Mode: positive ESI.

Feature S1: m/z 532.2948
126.0218: 30 <C2H8NO3S+> | 148.0072: 17 <C4H6NO3S+> | 161.1319: 8 <C12H17+> | 173.1329: 8 <C13H17+> | 199.1493: 8 <C15H19+> | 211.1533: 8 <C13H23S+> | 254.1971: 9 | 284.2393: 8 | 291.0490: 9 | 335.2376: 13 <C24H31O+> | 336.2411: 8 <C16H34NO6+> | 354.2565: 9 | 368.1487: 8 | 383.0256: 9 | 460.2526: 8 <C26H38NO4S+ (loss of H8O4)> | 478.2598: 100 | 479.2553: 8 | 480.2599: 9 <C22H42NO8S+ (loss of C4H4)> | 496.2820: 20 | 497.2908: 9 | 514.2784: 23 | 519.9696: 10
-> Likely formula C26H45NO8S ([M+H]+, ion C26H46NO8S+). Likely class: Steroids and steroid derivatives. Elutes at 314 s.
Structure candidates for C26H45NO8S [M+H]+, most likely first: CC(CC(O)C(=O)NCCS(=O)(=O)O)C1CCC2C3C(O)C(O)C4CC(O)CCC4(C)C3CCC12C (in silico), p=8%; CC(CC(O)C(=O)NCCS(=O)(=O)O)C1CC(O)C2C3C(O)CC4CC(O)CCC4(C)C3CCC12C, p=8%; CC(CCC(=O)NCCS(=O)(=O)O)C1CCC2(O)C3C(O)CC4CC(O)CC(O)C4(C)C3CCC12C, p=6%; other, p=78%

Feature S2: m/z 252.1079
90.0549: 5 <C3H8NO2+> | 102.0541: 13 <C4H8NO2+> | 161.0684: 4 | 168.0669: 5 <C8H10NO3+ (loss of CH8O4)> | 170.0821: 9 <C8H12NO3+ (loss of CH6O4)> | 188.0923: 12 <C8H14NO4+ (loss of CH2O2 + H2O)> | 206.1004: 4 | 216.0864: 34 <C9H14NO5+ (loss of 2 H2O)> | 234.0968: 100 <C9H16NO6+ (loss of H2O)> | 235.1006: 10 | 252.1079: 22 <precursor>
-> Likely formula C9H17NO7 ([M+H]+, ion C9H18NO7+). Likely class: Carboxylic acids and derivatives. Elutes at 17 s.
Structure candidates for C9H17NO7 [M+H]+, most likely first: N-(1-Deoxy-1-fructosyl)alanine, CC(NCC1(O)OC(CO)C(O)C1O)C(=O)O, p=21%; N-(1-deoxy-fructopyranos-1-yl)-alanine betaine, CC(NCC1(O)OCC(O)C(O)C1O)C(=O)O, p=16%; CC(NC(C=O)C(O)C(O)C(O)CO)C(=O)O, p=14%; CC(NCC(=O)C(O)C(O)C(O)CO)C(=O)O, p=4%; other, p=45%

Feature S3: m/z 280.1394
118.0869: 7 <C5H12NO2+> | 130.0843: 8 | 198.1124: 11 <C10H16NO3+ (loss of CH6O4)> | 216.1234: 34 <C10H18NO4+ (loss of CH2O2 + H2O)> | 217.1279: 4 | 234.1325: 10 <C10H20NO5+ (loss of CH2O2)> | 244.1179: 25 <C11H18NO5+ (loss of 2 H2O)> | 260.1141: 12 | 261.1155: 5 | 262.1293: 100 <C11H20NO6+ (loss of H2O)> | 263.1313: 13 | 264.1089: 5 <C10H18NO7+ (loss of CH4)> | 280.1396: 26 <precursor>
-> Likely formula C11H21NO7 ([M+H]+, ion C11H22NO7+). Likely class: Carboxylic acids and derivatives. Elutes at 18 s.
Structure candidates for C11H21NO7 [M+H]+, most likely first: N-(1-Deoxy-1-fructosyl)valine, CC(C)C(NCC1(O)OC(CO)C(O)C1O)C(=O)O, p=15%; CC(C)C(NCC(=O)C(O)C(O)C(O)CO)C(=O)O, p=8%; N-(1-deoxy-fructopyranos-1-yl)-valine betaine, CC(C)C(NCC1(O)OCC(O)C(O)C1O)C(=O)O, p=7%; other, p=70%

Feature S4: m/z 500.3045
126.0214: 17 <C2H8NO3S+> | 147.1211: 7 <C8H19S+> | 175.1115: 6 <C12H15O+> | 175.1472: 6 <C13H19+> | 462.2652: 11 | 464.2329: 7 | 464.2841: 100 <C26H42NO4S+ (loss of 2 H2O)> | 465.2853: 18 | 466.2878: 8 | 480.2762: 8 | 482.3021: 6
-> Likely formula C26H45NO6S ([M+H]+, ion C26H46NO6S+). Likely class: Steroids and steroid derivatives. Elutes at 335 s.
Structure candidates for C26H45NO6S [M+H]+, most likely first: Taurodeoxycholic acid, CC(CCC(=O)NCCS(=O)(=O)O)C1CCC2C3CCC4CC(O)CCC4(C)C3CC(O)C12C, p=34%; Taurochenodeoxycholic acid, CC(CCC(=O)NCCS(=O)(=O)O)C1CCC2C3C(O)CC4CC(O)CCC4(C)C3CCC12C, p=8%; CC(CCC(=O)NCCS(=O)(=O)O)C1CCC2C1C(C)CC1C2C(O)CC2CC(O)CCC21C, p=4%; other, p=54%

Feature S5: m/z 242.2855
83.0859: 4 <C6H11+> | 85.1008: 17 <C6H13+> | 100.1203: 4 | 116.9710: 4 | 160.9149: 3 | 188.0706: 3 | 205.1665: 4 | 219.1467: 3 | 242.2852: 100 <precursor>
-> Ion formula C16H36N+; adduct and structure open. Likely class: Organonitrogen compounds. Elutes at 708 s.

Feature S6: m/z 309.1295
84.0447: 14 <C4H6NO+> | 97.0268: 10 | 114.0565: 7 | 127.0404: 7 <C6H7O3+> | 130.0507: 56 <C5H8NO3+> | 142.0492: 11 <C6H8NO3+> | 160.0637: 12 <C9H8N2O+•> | 161.0687: 10 | 180.0640: 7 | 208.0598: 25 <C10H10NO4+> | 225.0865: 26 <C10H13N2O4+ (loss of CH8O4)> | 226.0723: 18 <C10H12NO5+ (loss of CH9NO3)> | 228.0885: 7 <C10H14NO5+ (loss of CH7NO3)> | 237.0880: 7 <C11H13N2O4+ (loss of H8O4)> | 238.0703: 8 <C11H12NO5+ (loss of H9NO3)> | 256.0782: 7 | 273.1075: 57 <C11H17N2O6+ (loss of 2 H2O)> | 274.0966: 20 | 291.1205: 48 <C11H19N2O7+ (loss of H2O)> | 292.1015: 100 <C11H18NO8+ (loss of NH3)> | 293.1048: 9 | 309.1288: 72 <precursor>
-> Likely formula C11H20N2O8 ([M+H]+, ion C11H21N2O8+). Likely class: Carboxylic acids and derivatives. Elutes at 17 s.
Structure candidates for C11H20N2O8 [M+H]+, most likely first: NC(=O)CCC(NCC(=O)C(O)C(O)C(O)CO)C(=O)O, p=42%; other, p=58%

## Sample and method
Species: Mus musculus
Mass spectrometer: maXis
Preparation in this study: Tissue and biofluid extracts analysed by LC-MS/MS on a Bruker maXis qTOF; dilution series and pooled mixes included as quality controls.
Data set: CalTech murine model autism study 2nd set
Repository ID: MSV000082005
